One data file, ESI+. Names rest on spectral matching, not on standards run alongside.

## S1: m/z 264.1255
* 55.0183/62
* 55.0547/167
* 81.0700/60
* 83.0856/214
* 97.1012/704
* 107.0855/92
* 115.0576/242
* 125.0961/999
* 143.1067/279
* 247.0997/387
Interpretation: Ion formula C11H22NO4S+; adduct and structure open. Likely class: Carboxylic acids and derivatives. (p = 1.00). tR 3.0 min.
Annotated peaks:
- 247.0997: C11H19O4S+ (NH3 lost)
- 143.1067: C8H15O2+
- 125.0961: C8H13O+
- 115.0576: C6H11S+
- 107.0855: C8H11+
- 97.1012: C7H13+
- 83.0856: C6H11+
- 81.0700: C6H9+
- 55.0547: C4H7+
- 55.0183: C3H3O+

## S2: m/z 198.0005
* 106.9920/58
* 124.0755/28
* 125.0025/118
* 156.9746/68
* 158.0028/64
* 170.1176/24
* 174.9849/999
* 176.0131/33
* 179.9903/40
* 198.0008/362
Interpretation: Unassigned. tR 3.0 min.

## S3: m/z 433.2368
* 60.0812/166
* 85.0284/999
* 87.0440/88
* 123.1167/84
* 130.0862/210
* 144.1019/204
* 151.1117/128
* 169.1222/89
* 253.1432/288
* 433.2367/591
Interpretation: Likely formula C20H36N2O6S ([M+H]+, ion C20H37N2O6S+). (p = 0.92). tR 3.2 min.
Ranked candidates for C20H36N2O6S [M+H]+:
- 14% CCCCCC=CC(CC(=O)OC(CC(=O)[O-])C[N+](C)(C)C)SCC(N)C(=O)O (in silico)
- 3% CCCCCC=CC(CC(=O)OC(CCC(=O)[O-])[N+](C)(C)C)SCC(N)C(=O)O (in silico)
- 83% something else
Annotated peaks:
- 433.2367: C20H37N2O6S+ precursor
- 253.1432: C14H21O4+
- 169.1222: C10H17O2+
- 151.1117: C10H15O+
- 144.1019: C7H14NO2+
- 130.0862: C6H12NO2+
- 123.1167: C9H15+
- 87.0440: C4H7O2+
- 85.0284: C4H5O2+
- 60.0812: C3H10N+

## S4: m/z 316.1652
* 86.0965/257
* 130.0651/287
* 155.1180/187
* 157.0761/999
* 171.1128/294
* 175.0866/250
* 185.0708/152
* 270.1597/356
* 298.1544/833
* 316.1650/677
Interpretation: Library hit: CC(C)CC1NC(=O)C2CC3(O)c4ccccc4NC3N2C1=O; C17H21N3O3; [M+H]+. A positional isomer or stereoisomer could give the same spectrum. Compound class: Organoheterocyclic compounds > Indoles and derivatives. tR 3.3 min.
Annotated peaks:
- 316.1650: C17H22N3O3+ precursor
- 298.1544: C17H20N3O2+ (H2O lost)
- 270.1597: C16H20N3O+ (CH2O2 lost)
- 185.0708: C11H9N2O+
- 175.0866: C10H11N2O+
- 171.1128: C8H15N2O2+
- 157.0761: C10H9N2+
- 155.1180: C8H15N2O+
- 130.0651: C9H8N+
- 86.0965: C5H12N+

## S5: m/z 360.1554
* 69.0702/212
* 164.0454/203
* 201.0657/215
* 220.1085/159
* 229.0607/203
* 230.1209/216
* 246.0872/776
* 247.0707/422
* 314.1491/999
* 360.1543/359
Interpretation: Likely formula C18H21N3O5 ([M+H]+, ion C18H22N3O5+). Likely class: Carboxylic acids and derivatives. (p = 0.79). tR 3.8 min.
Ranked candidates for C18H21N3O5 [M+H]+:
- 12% CCC(C)C(NC(=O)c1cc(OC)c(O)c(-c2ccccn2)n1)C(=O)O (in silico)
- 12% CCC(C)C(NC(=O)c1nn(-c2cccc(C)c2)c(=O)cc1O)C(=O)O
- 76% something else
Annotated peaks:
- 360.1543: C18H22N3O5+ precursor
- 314.1491: C17H20N3O3+ (CH2O2 lost)
- 247.0707: C12H11N2O4+
- 246.0872: C12H12N3O3+
- 229.0607: C12H9N2O3+
- 220.1085: C11H14N3O2+
- 201.0657: C11H9N2O2+
- 164.0454: C7H6N3O2+
- 69.0702: C5H9+

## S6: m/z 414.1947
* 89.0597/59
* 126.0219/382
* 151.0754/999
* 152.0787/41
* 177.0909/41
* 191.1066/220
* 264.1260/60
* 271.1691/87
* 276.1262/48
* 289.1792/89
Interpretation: Likely formula C20H31NO6S ([M+H]+, ion C20H32NO6S+). Likely class: Benzopyrans. (p = 0.98). tR 3.8 min.
Ranked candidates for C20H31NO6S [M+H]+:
- 21% Cc1c(O)cc2c(c1C)OC(C)(CCCC(C)C(=O)NCCS(=O)(=O)O)CC2 (in silico)
- 79% something else
Annotated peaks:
- 289.1792: C18H25O3+
- 276.1262: C12H22NO4S+
- 271.1691: C18H23O2+
- 264.1260: C11H22NO4S+
- 191.1066: C12H15O2+
- 177.0909: C11H13O2+
- 151.0754: C9H11O2+
- 126.0219: C2H8NO3S+
- 89.0597: C4H9O2+

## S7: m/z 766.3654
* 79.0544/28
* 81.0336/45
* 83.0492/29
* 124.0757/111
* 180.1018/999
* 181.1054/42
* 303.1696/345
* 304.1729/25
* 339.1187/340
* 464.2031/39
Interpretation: Unknown. tR 3.9 min.

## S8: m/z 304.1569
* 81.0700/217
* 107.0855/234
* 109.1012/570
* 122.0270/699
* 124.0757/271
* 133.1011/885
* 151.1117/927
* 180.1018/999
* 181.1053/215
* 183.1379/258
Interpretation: Likely formula C14H25NO4S ([M+H]+, ion C14H26NO4S+). Likely class: Carboxylic acids and derivatives. (p = 0.97). tR 4.0 min.
Annotated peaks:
- 183.1379: C11H19O2+
- 180.1018: C10H14NO2+
- 151.1117: C10H15O+
- 124.0757: C7H10NO+
- 122.0270: C3H8NO2S+
- 109.1012: C8H13+
- 107.0855: C8H11+
- 81.0700: C6H9+

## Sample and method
Organism: Homo sapiens
Acquired on: Q Exactive
Study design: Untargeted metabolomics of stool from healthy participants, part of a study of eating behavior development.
Material: stool
Clinical group: healthy
Method: C18 RP-UHPLC, Q Exactive, positive mode
Extract: ethanol-water (9:1)
Project: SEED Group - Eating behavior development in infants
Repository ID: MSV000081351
